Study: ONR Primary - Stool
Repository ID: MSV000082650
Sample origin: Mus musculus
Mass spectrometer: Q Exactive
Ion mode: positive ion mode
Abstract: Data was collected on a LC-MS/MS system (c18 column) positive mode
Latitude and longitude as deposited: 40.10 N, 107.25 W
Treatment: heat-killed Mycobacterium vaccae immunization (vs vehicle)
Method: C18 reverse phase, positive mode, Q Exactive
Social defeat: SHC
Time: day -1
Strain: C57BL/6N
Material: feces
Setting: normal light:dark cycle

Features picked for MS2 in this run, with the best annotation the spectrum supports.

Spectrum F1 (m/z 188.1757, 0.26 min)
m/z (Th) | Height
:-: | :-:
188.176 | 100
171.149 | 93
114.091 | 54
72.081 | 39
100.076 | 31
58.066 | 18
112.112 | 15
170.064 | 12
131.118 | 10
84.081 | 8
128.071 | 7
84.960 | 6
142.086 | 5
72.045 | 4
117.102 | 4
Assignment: N8-Acetylspermidine, C9H21N3O, [M+H]+, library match (level 2). SMILES CC(O)=NCCCCNCCCN The spectrum does not separate it from N1-Acetylspermidine (CC(=O)NCCCNCCCCN).
Peak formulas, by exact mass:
m/z 188.176 C9H22N3O+ precursor
m/z 171.149 C9H19N2O+ (loss of NH3)
m/z 131.118 C6H15N2O+ (loss of C3H7N)
m/z 114.091 C6H12NO+ (loss of C3H10N2)
m/z 112.112 C7H14N+ (loss of C2H8N2O)
m/z 100.076 C5H10NO+ (loss of C4H12N2)
m/z 84.081 C5H10N+ (loss of C4H12N2O)
m/z 72.081 C4H10N+ (loss of C5H12N2O)
m/z 72.045 C3H6NO+ (loss of C6H16N2)
m/z 58.066 C3H8N+ (loss of C6H14N2O)

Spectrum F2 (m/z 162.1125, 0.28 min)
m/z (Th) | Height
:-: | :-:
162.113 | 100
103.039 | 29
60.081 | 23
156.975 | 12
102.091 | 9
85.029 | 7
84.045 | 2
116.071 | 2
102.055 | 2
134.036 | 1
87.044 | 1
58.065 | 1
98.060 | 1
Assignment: Ion formula C7H16NO3+; adduct and structure open. Likely class: Organonitrogen compounds.
Peak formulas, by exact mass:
m/z 162.113 C7H16NO3+ precursor
m/z 116.071 C5H10NO2+ (loss of C2H6O)
m/z 103.039 C4H7O3+ (loss of C3H9N)
m/z 102.091 C5H12NO+ (loss of C2H4O2)
m/z 102.055 C4H8NO2+ (loss of C3H8O)
m/z 98.060 C5H8NO+ (loss of C2H8O2)
m/z 87.044 C4H7O2+ (loss of C3H9NO)
m/z 85.029 C4H5O2+ (loss of C3H11NO)
m/z 84.045 C4H6NO+ (loss of C3H10O2)
m/z 60.081 C3H10N+ (loss of C4H6O3)
m/z 58.065 C3H8N+ (loss of C4H8O3)

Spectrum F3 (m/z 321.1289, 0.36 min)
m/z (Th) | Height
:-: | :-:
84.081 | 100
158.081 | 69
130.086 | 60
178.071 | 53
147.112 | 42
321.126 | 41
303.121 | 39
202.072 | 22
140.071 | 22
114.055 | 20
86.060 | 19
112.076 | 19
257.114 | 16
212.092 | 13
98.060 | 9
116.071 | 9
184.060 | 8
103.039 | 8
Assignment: C12H21N2O8+; most likely C12H20N2O8 as [M+H]+. No structure assigned.
Peak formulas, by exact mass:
m/z 321.126 C12H21N2O8+ precursor
m/z 257.114 C11H17N2O5+ (loss of CH2O2 + H2O)
m/z 212.092 C10H14NO4+ (loss of C2H7NO4)
m/z 202.072 C8H12NO5+ (loss of C4H9NO3)
m/z 184.060 C8H10NO4+ (loss of C4H11NO4)
m/z 178.071 C6H12NO5+ (loss of C6H9NO3)
m/z 158.081 C7H12NO3+ (loss of C5H9NO5)
m/z 147.112 C6H15N2O2+ (loss of C6H6O6)
m/z 140.071 C7H10NO2+ (loss of C5H11NO6)
m/z 130.086 C6H12NO2+ (loss of C6H9NO6)
m/z 116.071 C5H10NO2+
m/z 114.055 C5H8NO2+
m/z 112.076 C6H10NO+
m/z 103.039 C4H7O3+
m/z 98.060 C5H8NO+
m/z 86.060 C4H8NO+
m/z 84.081 C5H10N+
Chance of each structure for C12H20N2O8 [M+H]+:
Mugineic acid, O=C(O)C(O)CCNC(C(=O)O)C(O)CN1CCC1C(=O)O: 0.14
none of these: 0.86

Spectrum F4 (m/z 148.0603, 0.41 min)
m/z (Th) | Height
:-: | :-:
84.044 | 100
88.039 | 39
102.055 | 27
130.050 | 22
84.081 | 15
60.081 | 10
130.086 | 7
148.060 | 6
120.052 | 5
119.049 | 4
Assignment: C5H10NO4+; most likely C5H9NO4 as [M+H]+. No structure assigned.
Peak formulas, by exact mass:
m/z 148.060 C5H10NO4+ precursor
m/z 130.050 C5H8NO3+ (loss of H2O)
m/z 102.055 C4H8NO2+ (loss of CH2O2)
m/z 88.039 C3H6NO2+ (loss of C2H4O2)
m/z 84.044 C4H6NO+ (loss of CH2O2 + H2O)
m/z 60.081 C3H10N+ (loss of C2O4)
Chance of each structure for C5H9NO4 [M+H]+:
glutamic acid, NC(CCC(=O)O)C(=O)O: 0.50
CC(N)(CC(=O)O)C(=O)O: 0.08
3-Aminopentanedioic acid, NC(CC(=O)O)CC(=O)O: 0.07
N-methyl-d-aspartic acid, CNC(CC(=O)O)C(=O)O: 0.03
none of these: 0.32

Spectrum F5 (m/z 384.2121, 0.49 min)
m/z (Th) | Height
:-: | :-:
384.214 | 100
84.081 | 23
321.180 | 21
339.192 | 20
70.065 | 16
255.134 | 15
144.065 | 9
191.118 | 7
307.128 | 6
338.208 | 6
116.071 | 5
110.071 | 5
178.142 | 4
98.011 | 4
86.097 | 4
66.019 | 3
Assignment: C18H30N3O6+; most likely C18H29N3O6 as [M+H]+. No structure assigned. Likely class: Carboxylic acids and derivatives.
Peak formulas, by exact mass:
m/z 384.214 C18H30N3O6+ precursor
m/z 339.192 C17H27N2O5+ (loss of CH3NO)
m/z 338.208 C17H28N3O4+ (loss of CH2O2)
m/z 321.180 C17H25N2O4+ (loss of CH5NO2)
m/z 307.128 C15H19N2O5+ (loss of C3H11NO)
m/z 255.134 C12H19N2O4+ (loss of C6H11NO2)
m/z 191.118 C11H15N2O+ (loss of C7H15NO5)
m/z 144.065 C6H10NO3+
m/z 116.071 C5H10NO2+
m/z 110.071 C5H8N3+
m/z 98.011 C3H2N2O2+•
m/z 86.097 C5H12N+
m/z 84.081 C5H10N+
m/z 70.065 C4H8N+

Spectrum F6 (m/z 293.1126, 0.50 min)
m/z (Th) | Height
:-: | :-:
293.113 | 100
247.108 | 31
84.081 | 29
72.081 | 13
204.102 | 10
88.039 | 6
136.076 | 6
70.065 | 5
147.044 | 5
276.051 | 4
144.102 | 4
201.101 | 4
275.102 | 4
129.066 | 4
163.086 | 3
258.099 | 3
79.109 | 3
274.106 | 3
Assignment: C14H17N2O5+; most likely C14H16N2O5 as [M+H]+. No structure assigned. Likely class: Carboxylic acids and derivatives.
Peak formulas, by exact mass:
m/z 293.113 C14H17N2O5+ precursor
m/z 275.102 C14H15N2O4+ (loss of H2O)
m/z 247.108 C13H15N2O3+ (loss of CH2O2)
m/z 204.102 C12H14NO2+ (loss of C2H3NO3)
m/z 201.101 C12H13N2O+ (loss of C2H4O4)
m/z 163.086 C9H11N2O+ (loss of C5H6O4)
m/z 147.044 C9H7O2+ (loss of C5H10N2O3)
m/z 136.076 C8H10NO+ (loss of C6H7NO4)
m/z 129.066 C5H9N2O2+ (loss of C9H8O3)
m/z 88.039 C3H6NO2+
m/z 84.081 C5H10N+
m/z 72.081 C4H10N+
m/z 70.065 C4H8N+

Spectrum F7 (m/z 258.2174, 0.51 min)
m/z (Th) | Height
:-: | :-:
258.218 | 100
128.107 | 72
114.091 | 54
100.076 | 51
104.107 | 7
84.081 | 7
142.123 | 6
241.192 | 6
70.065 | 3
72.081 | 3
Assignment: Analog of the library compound (CCCC(=O)NCCCCNCCCN); mass difference +42.0106, +C2H2O. (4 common, 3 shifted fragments) Likely C13H27N3O2, observed as [M+H]+. The link is tentative.
Peak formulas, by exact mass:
m/z 258.218 C13H28N3O2+ precursor
m/z 241.192 C13H25N2O2+ (loss of NH3)
m/z 142.123 C8H16NO+ (loss of C5H12N2O)
m/z 128.107 C7H14NO+ (loss of C6H14N2O)
m/z 114.091 C6H12NO+ (loss of C7H16N2O)
m/z 100.076 C5H10NO+ (loss of C8H18N2O)
m/z 84.081 C5H10N+ (loss of C8H18N2O2)
m/z 72.081 C4H10N+ (loss of C9H18N2O2)
m/z 70.065 C4H8N+ (loss of C9H20N2O2)

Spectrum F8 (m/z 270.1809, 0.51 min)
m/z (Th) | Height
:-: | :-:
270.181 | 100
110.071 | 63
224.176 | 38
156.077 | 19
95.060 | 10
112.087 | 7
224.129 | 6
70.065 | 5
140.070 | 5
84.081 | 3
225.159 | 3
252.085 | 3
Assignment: Level 3: related to the [M+H]+ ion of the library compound, CCCCCCCCC(=O)NC(Cc1c[nH]cn1)C(=O)O, with -C2H2 (-26.0157 Da). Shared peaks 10, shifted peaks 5. That gives C13H23N3O3 ([M+H]+). Likely change: C2H2 fewer. The scaffold is a hypothesis.
Peak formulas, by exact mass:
m/z 270.181 C13H24N3O3+ precursor
m/z 225.159 C12H21N2O2+ (loss of CH3NO)
m/z 224.176 C12H22N3O+ (loss of CH2O2)
m/z 156.077 C6H10N3O2+ (loss of C7H14O)
m/z 112.087 C5H10N3+ (loss of C8H14O3)
m/z 110.071 C5H8N3+ (loss of C8H16O3)
m/z 95.060 C5H7N2+ (loss of C8H17NO3)
m/z 84.081 C5H10N+ (loss of C8H14N2O3)
m/z 70.065 C4H8N+

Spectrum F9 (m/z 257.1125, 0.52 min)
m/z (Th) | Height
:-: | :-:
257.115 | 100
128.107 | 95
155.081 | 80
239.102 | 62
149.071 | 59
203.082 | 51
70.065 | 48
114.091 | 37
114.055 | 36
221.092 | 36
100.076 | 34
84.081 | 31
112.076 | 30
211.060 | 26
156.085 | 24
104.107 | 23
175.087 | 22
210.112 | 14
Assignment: No confident match or formula.

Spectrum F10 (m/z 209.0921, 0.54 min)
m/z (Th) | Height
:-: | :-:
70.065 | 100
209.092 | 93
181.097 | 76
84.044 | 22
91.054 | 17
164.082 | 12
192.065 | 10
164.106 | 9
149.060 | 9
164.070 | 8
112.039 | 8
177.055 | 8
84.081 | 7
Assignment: Ion formula C10H13N2O3+; adduct and structure open.
Peak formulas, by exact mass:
m/z 209.092 C10H13N2O3+ precursor
m/z 192.065 C10H10NO3+ (loss of NH3)
m/z 181.097 C9H13N2O2+ (loss of CO)
m/z 164.070 C9H10NO2+ (loss of CH3NO)
m/z 149.060 C9H9O2+ (loss of CH4N2O)
m/z 112.039 C5H6NO2+ (loss of C5H7NO)
m/z 91.054 C7H7+ (loss of C3H6N2O3)
m/z 84.081 C5H10N+ (loss of C5H3NO3)
m/z 84.044 C4H6NO+ (loss of C6H7NO2)
m/z 70.065 C4H8N+ (loss of C6H5NO3)
Chance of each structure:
1,7-diazatricyclo[7.3.0.03,7]dodecane-2,6,8-trione, O=C1C2CCC(=O)N2C(=O)C2CCCN12 as [M+H]+: 0.24
Cyclo(Pro-Glu), O=C(O)CCC1NC(=O)C2CCCN2C1=O as [M+H-H2O]+: 0.06
PyroGlu-Pro, O=C1CCC(C(=O)N2CCCC2C(=O)O)N1 as [M+H-H2O]+: 0.03
none of these: 0.67

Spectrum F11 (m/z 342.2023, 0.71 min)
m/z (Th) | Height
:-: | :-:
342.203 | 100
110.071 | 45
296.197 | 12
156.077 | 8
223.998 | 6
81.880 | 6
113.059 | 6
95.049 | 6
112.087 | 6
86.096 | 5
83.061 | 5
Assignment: C16H28N3O5+; most likely C16H27N3O5 as [M+H]+. No structure assigned. Likely class: Carboxylic acids and derivatives.
Peak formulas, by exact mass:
m/z 342.203 C16H28N3O5+ precursor
m/z 296.197 C15H26N3O3+ (loss of CH2O2)
m/z 156.077 C6H10N3O2+ (loss of C10H18O3)
m/z 113.059 C6H9O2+
m/z 112.087 C5H10N3+
m/z 110.071 C5H8N3+
m/z 95.049 C6H7O+
m/z 86.096 C5H12N+
m/z 83.061 C4H7N2+
Chance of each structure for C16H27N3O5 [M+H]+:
O=C(CC(O)CCCCCCCO)NC(Cc1cnc[nH]1)C(=O)O (in silico): 0.16
none of these: 0.84

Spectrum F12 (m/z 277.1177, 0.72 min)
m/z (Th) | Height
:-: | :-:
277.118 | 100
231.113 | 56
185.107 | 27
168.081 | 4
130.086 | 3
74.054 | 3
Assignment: C14H17N2O4+; most likely C14H16N2O4 as [M+H]+. No structure assigned. Likely class: Carboxylic acids and derivatives.
Peak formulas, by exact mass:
m/z 277.118 C14H17N2O4+ precursor
m/z 231.113 C13H15N2O2+ (loss of CH2O2)
m/z 185.107 C12H13N2+ (loss of C2H4O4)
m/z 168.081 C12H10N+ (loss of C2H7NO4)
m/z 130.086 C6H12NO2+ (loss of C8H5NO2)
Chance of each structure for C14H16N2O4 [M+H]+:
N#CCCC(NC(Cc1ccccc1)C(=O)O)C(=O)O (in silico): 0.16
none of these: 0.84

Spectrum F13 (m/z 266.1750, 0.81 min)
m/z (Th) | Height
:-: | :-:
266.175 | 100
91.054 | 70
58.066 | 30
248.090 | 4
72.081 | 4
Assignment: Ion formula C15H24NO3+; adduct and structure open.
Peak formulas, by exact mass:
m/z 266.175 C15H24NO3+ precursor
m/z 91.054 C7H7+ (loss of C8H17NO3)
m/z 72.081 C4H10N+ (loss of C11H14O3)
m/z 58.066 C3H8N+
Chance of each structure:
4-(dimethylamino)-6-methyl-2-phenylmethoxyoxan-3-ol, CC1CC(N(C)C)C(O)C(OCc2ccccc2)O1 as [M+H]+: 0.07
CC[N+](C)(C)CC(O)CC(=O)OCc1ccccc1 as [M]+ (in silico): 0.03
none of these: 0.90

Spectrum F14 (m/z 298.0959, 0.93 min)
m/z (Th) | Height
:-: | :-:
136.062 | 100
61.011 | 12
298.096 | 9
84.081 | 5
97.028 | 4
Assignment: 5'-methylthioadenosine, C11H15N5O3S, [M+H]+, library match (level 2). SMILES CSCC1OC(n2cnc3c(N)ncnc32)C(O)C1O.
Peak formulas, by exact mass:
m/z 298.096 C11H16N5O3S+ precursor
m/z 136.062 C5H6N5+ protonated adenine
m/z 97.028 C5H5O2+
m/z 61.011 C2H5S+

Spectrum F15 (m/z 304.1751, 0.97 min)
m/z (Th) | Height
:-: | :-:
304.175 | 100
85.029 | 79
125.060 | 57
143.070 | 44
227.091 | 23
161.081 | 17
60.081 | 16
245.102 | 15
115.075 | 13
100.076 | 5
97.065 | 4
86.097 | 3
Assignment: Lipid: CAR 7:1;O2 (C14H25NO6, [M+H]+).
Peak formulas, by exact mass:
m/z 304.175 C14H26NO6+ precursor
m/z 245.102 C11H17O6+ (loss of C3H9N)
m/z 227.091 C11H15O5+ (loss of C3H11NO)
m/z 161.081 C7H13O4+ (loss of C7H13NO2)
m/z 143.070 C7H11O3+ (loss of C7H15NO3)
m/z 125.060 C7H9O2+ (loss of C7H17NO4)
m/z 115.075 C6H11O2+ (loss of C8H15NO4)
m/z 100.076 C5H10NO+
m/z 97.065 C6H9O+
m/z 86.097 C5H12N+
m/z 85.029 C4H5O2+
m/z 60.081 C3H10N+

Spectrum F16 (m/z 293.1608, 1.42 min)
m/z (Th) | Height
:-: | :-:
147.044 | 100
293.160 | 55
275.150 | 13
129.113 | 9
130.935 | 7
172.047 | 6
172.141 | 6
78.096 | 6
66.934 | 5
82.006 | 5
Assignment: C14H21N4O3+; most likely C14H20N4O3 as [M+H]+. No structure assigned. Likely class: Cinnamic acids and derivatives.
Peak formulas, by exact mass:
m/z 293.160 C14H21N4O3+ precursor
m/z 275.150 C14H19N4O2+ (loss of H2O)
m/z 147.044 C9H7O2+ (loss of C5H14N4O)
m/z 129.113 C5H13N4+ (loss of C9H8O3)
Chance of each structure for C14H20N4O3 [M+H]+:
N=C(N)NCC(O)CCNC(=O)C=Cc1ccc(O)cc1: 0.48
NC(N)=NCCC(O)CNC(=O)C=Cc1ccc(O)cc1: 0.03
none of these: 0.49

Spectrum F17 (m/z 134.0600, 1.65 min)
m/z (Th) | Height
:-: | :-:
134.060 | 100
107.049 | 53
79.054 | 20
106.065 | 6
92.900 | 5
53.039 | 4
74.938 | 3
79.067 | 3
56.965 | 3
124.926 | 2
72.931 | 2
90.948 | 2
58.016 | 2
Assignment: Ion formula C8H8NO+; adduct and structure open.
Peak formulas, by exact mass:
m/z 134.060 C8H8NO+ precursor
m/z 107.049 C7H7O+ (loss of HCN)
m/z 106.065 C7H8N+ (loss of CO)
m/z 79.054 C6H7+ (loss of C2HNO)
m/z 53.039 C4H5+ (loss of C4H3NO)

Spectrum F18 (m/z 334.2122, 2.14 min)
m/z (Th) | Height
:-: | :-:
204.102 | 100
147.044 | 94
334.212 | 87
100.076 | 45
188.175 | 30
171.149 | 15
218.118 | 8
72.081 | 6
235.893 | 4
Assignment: C18H28N3O3+; most likely C18H27N3O3 as [M+H]+. No structure assigned.
Peak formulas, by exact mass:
m/z 334.212 C18H28N3O3+ precursor
m/z 218.118 C13H16NO2+ (loss of C5H12N2O)
m/z 204.102 C12H14NO2+ (loss of C6H14N2O)
m/z 188.175 C9H22N3O+ (loss of C9H6O2)
m/z 171.149 C9H19N2O+ (loss of C9H9NO2)
m/z 147.044 C9H7O2+ (loss of C9H21N3O)
m/z 100.076 C5H10NO+
m/z 72.081 C4H10N+
Chance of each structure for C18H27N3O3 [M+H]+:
CC(=O)NCCCCNCCCNC(=O)C=Cc1ccc(O)cc1 (in silico): 0.16
CC(=O)NCCCNCCCCNC(=O)C=Cc1ccc(O)cc1 (in silico): 0.08
none of these: 0.76

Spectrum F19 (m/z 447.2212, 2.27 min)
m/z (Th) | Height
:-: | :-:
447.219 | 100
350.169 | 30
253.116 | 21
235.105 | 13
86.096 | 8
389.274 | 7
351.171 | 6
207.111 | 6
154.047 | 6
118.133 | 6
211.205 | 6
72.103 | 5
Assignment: C20H32N4NaO6+; most likely C20H32N4O6 as [M+Na]+. No structure assigned.
Peak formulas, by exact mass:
m/z 447.219 C20H32N4NaO6+ precursor
m/z 350.169 C15H25N3NaO5+ (loss of C5H7NO)
m/z 253.116 C10H18N2NaO4+ (loss of C10H14N2O2)
m/z 235.105 C10H16N2NaO3+
m/z 211.205 C14H27O+
m/z 207.111 C9H16N2NaO2+
m/z 154.047 C5H9NNaO3+
m/z 118.133 C5H16N3+
m/z 86.096 C5H12N+

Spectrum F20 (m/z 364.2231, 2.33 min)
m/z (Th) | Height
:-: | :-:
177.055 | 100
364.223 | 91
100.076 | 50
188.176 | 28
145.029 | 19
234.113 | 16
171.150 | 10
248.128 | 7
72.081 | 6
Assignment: C19H30N3O4+; most likely C19H29N3O4 as [M+H]+. No structure assigned.
Peak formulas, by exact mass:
m/z 364.223 C19H30N3O4+ precursor
m/z 248.128 C14H18NO3+ (loss of C5H12N2O)
m/z 234.113 C13H16NO3+ (loss of C6H14N2O)
m/z 188.176 C9H22N3O+ (loss of C10H8O3)
m/z 177.055 C10H9O3+ (loss of C9H21N3O)
m/z 171.150 C9H19N2O+ (loss of C10H11NO3)
m/z 145.029 C9H5O2+
m/z 100.076 C5H10NO+
m/z 72.081 C4H10N+
Chance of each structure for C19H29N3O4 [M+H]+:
COc1cc(C=CC(=O)NCCCCNCCCNC(C)=O)ccc1O (in silico): 0.12
COc1cc(C=CC(=O)NCCCNCCCCNC(C)=O)ccc1O (in silico): 0.07
none of these: 0.81

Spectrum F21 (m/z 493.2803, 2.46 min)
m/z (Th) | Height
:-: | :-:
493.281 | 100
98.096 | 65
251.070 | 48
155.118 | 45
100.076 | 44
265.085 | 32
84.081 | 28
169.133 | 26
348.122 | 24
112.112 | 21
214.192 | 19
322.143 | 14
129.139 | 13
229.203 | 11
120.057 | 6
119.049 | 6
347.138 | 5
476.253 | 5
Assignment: C28H37N4O4+; most likely C28H36N4O4 as [M+H]+. No structure assigned.
Peak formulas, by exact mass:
m/z 493.281 C28H37N4O4+ precursor
m/z 476.253 C28H34N3O4+ (loss of NH3)
m/z 348.122 C21H18NO4+ (loss of C7H19N3)
m/z 347.138 C21H19N2O3+ (loss of C7H18N2O)
m/z 322.143 C20H20NO3+ (loss of C8H17N3O)
m/z 265.085 C17H13O3+
m/z 251.070 C16H11O3+
m/z 229.203 C11H25N4O+
m/z 214.192 C11H24N3O+
m/z 169.133 C9H17N2O+
m/z 155.118 C8H15N2O+
m/z 129.139 C7H17N2+
m/z 119.049 C8H7O+
m/z 112.112 C7H14N+
m/z 100.076 C5H10NO+
m/z 98.096 C6H12N+
m/z 84.081 C5H10N+
Chance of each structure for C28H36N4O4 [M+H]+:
O=C1C2c3cc(ccc3OC2c2ccc(O)cc2)C2CC(O)=NCCCN1CCCCNCCCN2: 0.28
O=C1CC2NCCCNCCCCN(CCCN1)C(=O)C=Cc1ccc(O)c(c1)Oc1ccc2cc1: 0.17
O=C1CC2NCCCCNCCCN(CCCN1)C(=O)C1c3cc2ccc3OC1c1ccc(O)cc1: 0.05
O=C1CC2NCCCNCCCCN(CCCN1)C(=O)C1c3c(cccc32)OC1c1ccc(O)cc1: 0.04
none of these: 0.46

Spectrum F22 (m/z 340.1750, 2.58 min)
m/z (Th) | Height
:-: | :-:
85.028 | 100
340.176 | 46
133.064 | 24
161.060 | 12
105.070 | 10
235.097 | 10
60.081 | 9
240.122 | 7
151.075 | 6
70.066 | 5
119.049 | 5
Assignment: Ion formula C17H26NO6+; adduct and structure open. Likely class: Fatty Acyls.
Peak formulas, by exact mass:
m/z 340.176 C17H26NO6+ precursor
m/z 235.097 C13H15O4+ (loss of C4H11NO2)
m/z 161.060 C10H9O2+ (loss of C7H17NO4)
m/z 151.075 C9H11O2+ (loss of C8H15NO4)
m/z 133.064 C9H9O+
m/z 119.049 C8H7O+
m/z 105.070 C8H9+
m/z 85.028 C4H5O2+
m/z 70.066 C4H8N+
m/z 60.081 C3H10N+

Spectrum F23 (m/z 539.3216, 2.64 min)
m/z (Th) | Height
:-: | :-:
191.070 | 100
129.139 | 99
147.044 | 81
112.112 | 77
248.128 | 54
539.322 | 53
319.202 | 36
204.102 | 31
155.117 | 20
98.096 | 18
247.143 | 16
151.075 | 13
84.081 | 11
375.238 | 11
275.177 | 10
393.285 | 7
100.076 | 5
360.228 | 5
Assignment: C30H43N4O5+; most likely C30H42N4O5 as [M+H]+. No structure assigned.
Peak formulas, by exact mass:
m/z 539.322 C30H43N4O5+ precursor
m/z 393.285 C21H37N4O3+ (loss of C9H6O2)
m/z 375.238 C20H31N4O3+ (loss of C10H12O2)
m/z 360.228 C20H30N3O3+ (loss of C10H13NO2)
m/z 319.202 C18H27N2O3+
m/z 248.128 C14H18NO3+
m/z 247.143 C14H19N2O2+
m/z 204.102 C12H14NO2+
m/z 191.070 C11H11O3+
m/z 155.117 C8H15N2O+
m/z 151.075 C9H11O2+
m/z 147.044 C9H7O2+
m/z 129.139 C7H17N2+
m/z 112.112 C7H14N+
m/z 100.076 C5H10NO+
m/z 98.096 C6H12N+
m/z 84.081 C5H10N+
Chance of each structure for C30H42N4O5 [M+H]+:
COc1ccc(C=CC(=O)N2CCCCNCCCNC(c3ccc(O)cc3)CC(=O)NCCC2)cc1OC (in silico): 0.13
none of these: 0.87

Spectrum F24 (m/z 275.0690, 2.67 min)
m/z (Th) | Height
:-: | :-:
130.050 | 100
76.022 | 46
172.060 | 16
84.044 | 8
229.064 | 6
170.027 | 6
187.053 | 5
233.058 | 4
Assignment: Ion formula C10H15N2O5S+; adduct and structure open.
Peak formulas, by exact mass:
m/z 233.058 C8H13N2O4S+ (loss of C2H2O)
m/z 229.064 C9H13N2O3S+ (loss of CH2O2)
m/z 187.053 C7H11N2O2S+ (loss of C3H4O3)
m/z 172.060 C7H10NO4+ (loss of C3H5NOS)
m/z 170.027 C7H8NO2S+ (loss of C3H7NO3)
m/z 130.050 C5H8NO3+ (loss of C5H7NO2S)
m/z 84.044 C4H6NO+ (loss of C6H9NO4S)
m/z 76.022 C2H6NS+ (loss of C8H9NO5)

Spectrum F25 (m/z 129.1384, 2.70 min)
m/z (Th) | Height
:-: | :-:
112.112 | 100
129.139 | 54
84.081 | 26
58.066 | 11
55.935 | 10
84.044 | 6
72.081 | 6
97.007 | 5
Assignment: Ion formula C7H17N2+; adduct and structure open.
Peak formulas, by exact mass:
m/z 129.139 C7H17N2+ precursor
m/z 112.112 C7H14N+ (loss of NH3)
m/z 84.081 C5H10N+ (loss of C2H7N)
m/z 72.081 C4H10N+ (loss of C3H7N)
m/z 58.066 C3H8N+ (loss of C4H9N)

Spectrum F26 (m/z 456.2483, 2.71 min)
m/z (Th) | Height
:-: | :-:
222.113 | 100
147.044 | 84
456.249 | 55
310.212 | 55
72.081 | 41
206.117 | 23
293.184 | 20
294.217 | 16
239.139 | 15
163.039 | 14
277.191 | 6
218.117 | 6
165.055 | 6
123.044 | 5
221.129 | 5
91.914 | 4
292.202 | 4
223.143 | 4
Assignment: Ion formula C25H34N3O5+; adduct and structure open.
Peak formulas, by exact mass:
m/z 456.249 C25H34N3O5+ precursor
m/z 310.212 C16H28N3O3+ (loss of C9H6O2)
m/z 294.217 C16H28N3O2+ (loss of C9H6O3)
m/z 292.202 C16H26N3O2+ (loss of C9H8O3)
m/z 277.191 C16H25N2O2+ (loss of C9H9NO3)
m/z 239.139 C12H19N2O3+
m/z 223.143 C12H19N2O2+
m/z 222.113 C12H16NO3+
m/z 221.129 C12H17N2O2+
m/z 218.117 C13H16NO2+
m/z 206.117 C12H16NO2+
m/z 165.055 C9H9O3+
m/z 163.039 C9H7O3+
m/z 147.044 C9H7O2+
m/z 123.044 C7H7O2+
m/z 72.081 C4H10N+

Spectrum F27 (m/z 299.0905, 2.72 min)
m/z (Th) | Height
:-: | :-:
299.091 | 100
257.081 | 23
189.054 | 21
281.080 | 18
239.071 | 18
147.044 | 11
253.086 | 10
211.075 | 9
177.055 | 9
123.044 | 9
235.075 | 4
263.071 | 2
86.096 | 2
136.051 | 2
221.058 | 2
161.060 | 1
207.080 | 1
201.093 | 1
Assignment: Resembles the [M+H]+ spectrum of Brazilein (O=C1C=CC2=C3c4cc(O)c(O)cc4CC3(O)COC2=C1, m/z 285.0757); the precursor differs by +CH2. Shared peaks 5, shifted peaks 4. Likely C17H14O5, observed as [M+H]+. The link is tentative.
Peak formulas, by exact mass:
m/z 299.091 C17H15O5+ precursor
m/z 281.080 C17H13O4+ (loss of H2O)
m/z 257.081 C15H13O4+ (loss of C2H2O)
m/z 253.086 C16H13O3+ (loss of CH2O2)
m/z 239.071 C15H11O3+ (loss of C2H4O2)
m/z 235.075 C16H11O2+ (loss of CH2O2 + H2O)
m/z 211.075 C14H11O2+ (loss of C3H4O3)
m/z 189.054 C11H9O3+ (loss of C6H6O2)
m/z 161.060 C10H9O2+ (loss of C7H6O3)
m/z 147.044 C9H7O2+ (loss of C8H8O3)
m/z 123.044 C7H7O2+ (loss of C10H8O3)

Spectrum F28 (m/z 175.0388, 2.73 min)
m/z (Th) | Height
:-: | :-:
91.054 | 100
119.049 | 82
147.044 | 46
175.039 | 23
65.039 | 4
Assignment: Ion formula C10H7O3+; adduct and structure open.
Peak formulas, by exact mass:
m/z 175.039 C10H7O3+ precursor
m/z 147.044 C9H7O2+ (loss of CO)
m/z 119.049 C8H7O+ (loss of C2O2)
m/z 91.054 C7H7+ (loss of C3O3)

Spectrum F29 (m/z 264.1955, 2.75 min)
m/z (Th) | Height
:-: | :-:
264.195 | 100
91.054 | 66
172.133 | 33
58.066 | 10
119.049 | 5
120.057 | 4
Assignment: C16H26NO2+; most likely C16H26NO2 as [M]+. No structure assigned. Likely class: Benzene and substituted derivatives.
Peak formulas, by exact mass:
m/z 264.195 C16H26NO2+ precursor
m/z 172.133 C9H18NO2+ (loss of C7H8)
m/z 119.049 C8H7O+ (loss of C8H19NO)
m/z 91.054 C7H7+ (loss of C9H19NO2)
m/z 58.066 C3H8N+
Chance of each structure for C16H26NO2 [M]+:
C[N+](C)(CCCCCCC(=O)O)Cc1ccccc1 (in silico): 0.18
none of these: 0.82
